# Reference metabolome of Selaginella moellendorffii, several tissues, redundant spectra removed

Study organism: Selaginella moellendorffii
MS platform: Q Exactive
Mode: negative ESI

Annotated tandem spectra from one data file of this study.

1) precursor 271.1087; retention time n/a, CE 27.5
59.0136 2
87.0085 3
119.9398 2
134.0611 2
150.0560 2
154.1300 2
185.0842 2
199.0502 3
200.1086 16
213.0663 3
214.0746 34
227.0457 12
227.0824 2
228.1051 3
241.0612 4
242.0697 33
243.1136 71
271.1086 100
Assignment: Best ion formula, uncertain: C15H15N2O3-. Confidence 0.73.
Annotated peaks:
  m/z 271.1086 precursor
  m/z 243.1136 C14H15N2O2- (loss of CO)
  m/z 242.0697 C13H10N2O3-•
  m/z 227.0457 C12H7N2O3- (loss of C3H8)
  m/z 214.0746 C12H10N2O2-•
  m/z 200.1086 C13H14NO- (loss of C2HNO2)
  m/z 87.0085 C3H3O3-

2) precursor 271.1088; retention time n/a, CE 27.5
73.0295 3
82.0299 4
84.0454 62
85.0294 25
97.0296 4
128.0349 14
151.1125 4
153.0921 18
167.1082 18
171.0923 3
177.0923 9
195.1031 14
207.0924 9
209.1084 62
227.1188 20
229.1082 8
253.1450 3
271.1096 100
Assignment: C15H15N2O3-; most likely C15H16N2O3 as [M-H]-. No structure assigned. Confidence 0.94.
Annotated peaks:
  m/z 271.1096 precursor
  m/z 227.1188 C14H15N2O- (loss of CO2)
  m/z 209.1084 C14H13N2- (loss of CH2O3)
  m/z 207.0924 C14H11N2- (loss of CH2O2 + H2O)
  m/z 177.0923 C11H13O2- (loss of C4H2N2O)
  m/z 171.0923 C11H11N2-
  m/z 128.0349 C5H6NO3-
  m/z 97.0296 C5H5O2-
  m/z 85.0294 C4H5O2-
  m/z 84.0454 C4H6NO-
  m/z 82.0299 C4H4NO-
  m/z 73.0295 C3H5O2-
Candidates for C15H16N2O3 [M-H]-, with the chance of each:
  8% O=C(O)C1CCC(=O)N1CCc1c[nH]c2ccccc12 (in silico)
  5% N-(alpha-glutamyl)-2-naphthylamine, NC(CCC(=O)O)C(=O)Nc1ccc2ccccc2c1
  87% not listed

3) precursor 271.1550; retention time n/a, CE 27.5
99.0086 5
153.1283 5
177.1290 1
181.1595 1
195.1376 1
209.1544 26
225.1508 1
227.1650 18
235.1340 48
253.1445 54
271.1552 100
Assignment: C14H23O5-; most likely C14H24O5 as [M-H]-. No structure assigned. Likely class: Fatty Acyls. Confidence 0.99.
Annotated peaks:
  m/z 271.1552 precursor
  m/z 253.1445 C14H21O4- (loss of H2O)
  m/z 235.1340 C14H19O3- (loss of 2 H2O)
  m/z 227.1650 C13H23O3- (loss of CO2)
  m/z 209.1544 C13H21O2- (loss of CH2O3)
  m/z 153.1283 C10H17O-
  m/z 99.0086 C4H3O3-
Candidates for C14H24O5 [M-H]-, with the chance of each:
  12% O=C(O)CCCCCCCCCC(=O)CCC(=O)O (in silico)
  4% 4-(4-methyl-5-oxohexyl)heptanedioic acid, CC(=O)C(C)CCCC(CCC(=O)O)CCC(=O)O
  84% not listed

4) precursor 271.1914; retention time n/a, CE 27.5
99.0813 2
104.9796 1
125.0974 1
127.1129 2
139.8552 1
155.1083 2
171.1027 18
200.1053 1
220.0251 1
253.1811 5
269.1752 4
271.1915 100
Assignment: Ion formula C15H27O4-; adduct and structure open. Confidence 1.00.
Annotated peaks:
  m/z 271.1915 precursor
  m/z 253.1811 C15H25O3- (loss of H2O)
  m/z 171.1027 C9H15O3-
  m/z 155.1083 C9H15O2-
  m/z 127.1129 C8H15O-
  m/z 125.0974 C8H13O-
  m/z 99.0813 C6H11O-

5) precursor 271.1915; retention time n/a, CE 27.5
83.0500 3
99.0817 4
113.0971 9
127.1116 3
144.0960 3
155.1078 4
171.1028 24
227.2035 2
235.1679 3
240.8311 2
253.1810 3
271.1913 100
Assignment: Ion formula C15H27O4-; adduct and structure open. Likely class: Fatty Acyls. Confidence 1.00.
Annotated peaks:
  m/z 271.1913 precursor
  m/z 253.1810 C15H25O3- (loss of H2O)
  m/z 171.1028 C9H15O3-
  m/z 155.1078 C9H15O2-
  m/z 113.0971 C7H13O-
  m/z 99.0817 C6H11O-
  m/z 83.0500 C5H7O-

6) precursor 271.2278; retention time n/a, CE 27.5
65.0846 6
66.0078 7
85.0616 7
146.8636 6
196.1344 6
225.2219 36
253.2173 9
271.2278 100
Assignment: Ion formula C16H31O3-; adduct and structure open. Confidence 1.00.
Annotated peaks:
  m/z 271.2278 precursor
  m/z 253.2173 C16H29O2- (loss of H2O)
  m/z 225.2219 C15H29O- (loss of CH2O2)

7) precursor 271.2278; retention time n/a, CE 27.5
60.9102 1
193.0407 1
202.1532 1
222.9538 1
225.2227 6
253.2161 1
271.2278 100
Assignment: Ion formula C16H31O3-; adduct and structure open. Confidence 1.00.
Annotated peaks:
  m/z 271.2278 precursor
  m/z 225.2227 C15H29O- (loss of CH2O2)

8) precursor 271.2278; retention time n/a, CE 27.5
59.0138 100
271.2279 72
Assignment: Ion formula C16H31O3-; adduct and structure open. Confidence 0.95.
Annotated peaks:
  m/z 271.2279 precursor
  m/z 59.0138 C2H3O2-

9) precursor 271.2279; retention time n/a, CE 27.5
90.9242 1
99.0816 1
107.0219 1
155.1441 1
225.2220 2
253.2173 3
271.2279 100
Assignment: Ion formula C16H31O3-; adduct and structure open. Likely class: Fatty Acyls. Confidence 1.00.
Annotated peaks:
  m/z 271.2279 precursor
  m/z 253.2173 C16H29O2- (loss of H2O)
  m/z 225.2220 C15H29O- (loss of CH2O2)
  m/z 155.1441 C10H19O-
  m/z 99.0816 C6H11O-

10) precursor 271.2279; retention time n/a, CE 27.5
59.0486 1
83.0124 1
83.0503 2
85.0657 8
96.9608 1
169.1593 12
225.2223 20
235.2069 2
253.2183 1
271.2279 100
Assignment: Ion formula C16H31O3-; adduct and structure open. Confidence 1.00.
Annotated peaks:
  m/z 271.2279 precursor
  m/z 253.2183 C16H29O2- (loss of H2O)
  m/z 235.2069 C16H27O- (loss of 2 H2O)
  m/z 225.2223 C15H29O- (loss of CH2O2)
  m/z 169.1593 C11H21O-
  m/z 85.0657 C5H9O-
  m/z 83.0503 C5H7O-

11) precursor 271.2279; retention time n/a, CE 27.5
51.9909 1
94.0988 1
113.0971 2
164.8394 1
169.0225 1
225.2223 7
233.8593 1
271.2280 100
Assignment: Ion formula C16H31O3-; adduct and structure open. Confidence 0.99.
Annotated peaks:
  m/z 271.2280 precursor
  m/z 225.2223 C15H29O- (loss of CH2O2)
  m/z 113.0971 C7H13O-

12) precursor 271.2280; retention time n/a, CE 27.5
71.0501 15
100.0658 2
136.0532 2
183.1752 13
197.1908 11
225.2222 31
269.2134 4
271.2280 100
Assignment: Ion formula C16H31O3-; adduct and structure open. Confidence 1.00.
Annotated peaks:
  m/z 271.2280 precursor
  m/z 225.2222 C15H29O- (loss of CH2O2)
  m/z 197.1908 C13H25O- (loss of C3H6O2)
  m/z 183.1752 C12H23O- (loss of C4H8O2)
  m/z 71.0501 C4H7O-

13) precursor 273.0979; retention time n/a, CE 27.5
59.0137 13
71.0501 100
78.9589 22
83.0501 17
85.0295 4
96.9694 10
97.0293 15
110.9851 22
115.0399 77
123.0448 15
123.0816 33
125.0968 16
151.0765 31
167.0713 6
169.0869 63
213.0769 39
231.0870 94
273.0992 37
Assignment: Ion formula C12H17O7-; adduct and structure open. Confidence 1.00.
Annotated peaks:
  m/z 273.0992 precursor
  m/z 231.0870 C10H15O6- (loss of C2H2O)
  m/z 213.0769 C10H13O5- (loss of C2H4O2)
  m/z 169.0869 C9H13O3-
  m/z 167.0713 C9H11O3-
  m/z 151.0765 C9H11O2-
  m/z 125.0968 C8H13O-
  m/z 123.0816 C8H11O-
  m/z 123.0448 C7H7O2-
  m/z 115.0399 C5H7O3-
  m/z 97.0293 C5H5O2-
  m/z 85.0295 C4H5O2-
  m/z 83.0501 C5H7O-
  m/z 71.0501 C4H7O-
  m/z 59.0137 C2H3O2-

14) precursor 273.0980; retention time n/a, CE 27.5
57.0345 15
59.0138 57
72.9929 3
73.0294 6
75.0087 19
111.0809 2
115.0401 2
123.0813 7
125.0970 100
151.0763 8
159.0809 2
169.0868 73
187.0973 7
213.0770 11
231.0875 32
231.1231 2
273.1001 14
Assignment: Ion formula C12H17O7-; adduct and structure open. Confidence 1.00.
Annotated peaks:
  m/z 273.1001 precursor
  m/z 231.0875 C10H15O6- (loss of C2H2O)
  m/z 213.0770 C10H13O5- (loss of C2H4O2)
  m/z 187.0973 C9H15O4- (loss of C3H2O3)
  m/z 169.0868 C9H13O3-
  m/z 151.0763 C9H11O2-
  m/z 125.0970 C8H13O-
  m/z 123.0813 C8H11O-
  m/z 75.0087 C2H3O3-
  m/z 73.0294 C3H5O2-
  m/z 59.0138 C2H3O2-
  m/z 57.0345 C3H5O-

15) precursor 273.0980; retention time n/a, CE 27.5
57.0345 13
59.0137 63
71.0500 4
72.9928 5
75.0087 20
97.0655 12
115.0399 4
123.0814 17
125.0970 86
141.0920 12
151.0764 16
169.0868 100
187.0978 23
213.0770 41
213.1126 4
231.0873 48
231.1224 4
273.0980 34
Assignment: Ion formula C12H17O7-; adduct and structure open. Confidence 1.00.
Annotated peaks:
  m/z 273.0980 precursor
  m/z 231.0873 C10H15O6- (loss of C2H2O)
  m/z 213.0770 C10H13O5- (loss of C2H4O2)
  m/z 187.0978 C9H15O4- (loss of C3H2O3)
  m/z 169.0868 C9H13O3-
  m/z 151.0764 C9H11O2-
  m/z 141.0920 C8H13O2-
  m/z 125.0970 C8H13O-
  m/z 123.0814 C8H11O-
  m/z 97.0655 C6H9O-
  m/z 75.0087 C2H3O3-
  m/z 72.9928 C2HO3-
  m/z 71.0500 C4H7O-
  m/z 59.0137 C2H3O2-
  m/z 57.0345 C3H5O-

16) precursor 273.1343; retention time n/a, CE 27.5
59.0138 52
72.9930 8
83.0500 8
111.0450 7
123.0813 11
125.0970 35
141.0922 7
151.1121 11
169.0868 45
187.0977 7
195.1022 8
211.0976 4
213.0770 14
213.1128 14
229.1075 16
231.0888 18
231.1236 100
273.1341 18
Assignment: Ion formula C13H21O6-; adduct and structure open. Confidence 0.99.
Annotated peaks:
  m/z 273.1341 precursor
  m/z 231.1236 C11H19O5- (loss of C2H2O)
  m/z 231.0888 C10H15O6- (loss of C3H6)
  m/z 213.1128 C11H17O4- (loss of C2H4O2)
  m/z 213.0770 C10H13O5- (loss of C3H8O)
  m/z 195.1022 C11H15O3- (loss of C2H6O3)
  m/z 187.0977 C9H15O4- (loss of C4H6O2)
  m/z 169.0868 C9H13O3-
  m/z 141.0922 C8H13O2-
  m/z 125.0970 C8H13O-
  m/z 123.0813 C8H11O-
  m/z 111.0450 C6H7O2-
  m/z 83.0500 C5H7O-
  m/z 72.9930 C2HO3-
  m/z 59.0138 C2H3O2-

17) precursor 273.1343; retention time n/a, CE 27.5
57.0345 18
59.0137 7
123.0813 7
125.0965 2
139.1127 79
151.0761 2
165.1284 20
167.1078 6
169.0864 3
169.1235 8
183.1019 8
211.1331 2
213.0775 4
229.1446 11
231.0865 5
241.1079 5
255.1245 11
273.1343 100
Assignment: Ion formula C13H21O6-; adduct and structure open. Confidence 0.99.
Annotated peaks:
  m/z 273.1343 precursor
  m/z 255.1245 C13H19O5- (loss of H2O)
  m/z 241.1079 C12H17O5- (loss of CH4O)
  m/z 229.1446 C12H21O4- (loss of CO2)
  m/z 213.0775 C10H13O5- (loss of C3H8O)
  m/z 169.1235 C10H17O2-
  m/z 167.1078 C10H15O2-
  m/z 165.1284 C11H17O-
  m/z 139.1127 C9H15O-
  m/z 123.0813 C8H11O-
  m/z 59.0137 C2H3O2-
  m/z 57.0345 C3H5O-
Candidates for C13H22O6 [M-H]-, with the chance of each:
  27% 4-(2-carboxyethyl)-4-propan-2-ylheptanedioic acid, CC(C)C(CCC(=O)O)(CCC(=O)O)CCC(=O)O
  73% not listed

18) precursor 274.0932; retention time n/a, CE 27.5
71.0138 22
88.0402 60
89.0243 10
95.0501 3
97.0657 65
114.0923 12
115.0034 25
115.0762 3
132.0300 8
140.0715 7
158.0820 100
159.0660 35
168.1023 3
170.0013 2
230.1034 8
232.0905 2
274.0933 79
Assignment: Ion formula C11H16NO7-; adduct and structure open. Likely class: Carboxylic acids and derivatives. Confidence 1.00.
Annotated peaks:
  m/z 274.0933 precursor
  m/z 230.1034 C10H16NO5- (loss of CO2)
  m/z 159.0660 C7H11O4-
  m/z 158.0820 C7H12NO3-
  m/z 140.0715 C7H10NO2-
  m/z 132.0300 C4H6NO4-
  m/z 115.0034 C4H3O4-
  m/z 114.0923 C6H12NO-
  m/z 97.0657 C6H9O-
  m/z 89.0243 C3H5O3-
  m/z 88.0402 C3H6NO2-
  m/z 71.0138 C3H3O2-

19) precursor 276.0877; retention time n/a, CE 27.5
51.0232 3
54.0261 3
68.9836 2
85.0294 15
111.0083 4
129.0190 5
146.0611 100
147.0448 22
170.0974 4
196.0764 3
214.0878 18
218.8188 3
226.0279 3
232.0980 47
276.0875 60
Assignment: C14H14NO5-; most likely C14H15NO5 as [M-H]-. No structure assigned. Confidence 0.99.
Annotated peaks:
  m/z 276.0875 precursor
  m/z 232.0980 C13H14NO3- (loss of CO2)
  m/z 214.0878 C13H12NO2- (loss of CH2O3)
  m/z 170.0974 C12H12N-
  m/z 147.0448 C9H7O2-
  m/z 146.0611 C9H8NO-
  m/z 129.0190 C5H5O4-
  m/z 85.0294 C4H5O2-
Candidates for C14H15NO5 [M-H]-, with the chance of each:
  8% 2-[(4-ethenylbenzoyl)amino]pentanedioic acid, C=Cc1ccc(C(=O)NC(CCC(=O)O)C(=O)O)cc1
  4% CC(C(=O)O)C(NC(=O)C=Cc1ccccc1)C(=O)O (in silico)
  3% 2-[[(E)-3-phenylprop-2-enoyl]amino]pentanedioic acid, O=C(O)CCC(NC(=O)C=Cc1ccccc1)C(=O)O
  85% not listed

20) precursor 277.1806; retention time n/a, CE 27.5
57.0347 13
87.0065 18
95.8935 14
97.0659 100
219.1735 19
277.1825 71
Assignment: Ion formula C17H25O3-; adduct and structure open. Confidence 0.98.
Annotated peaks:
  m/z 277.1825 precursor
  m/z 97.0659 C6H9O-
  m/z 57.0347 C3H5O-
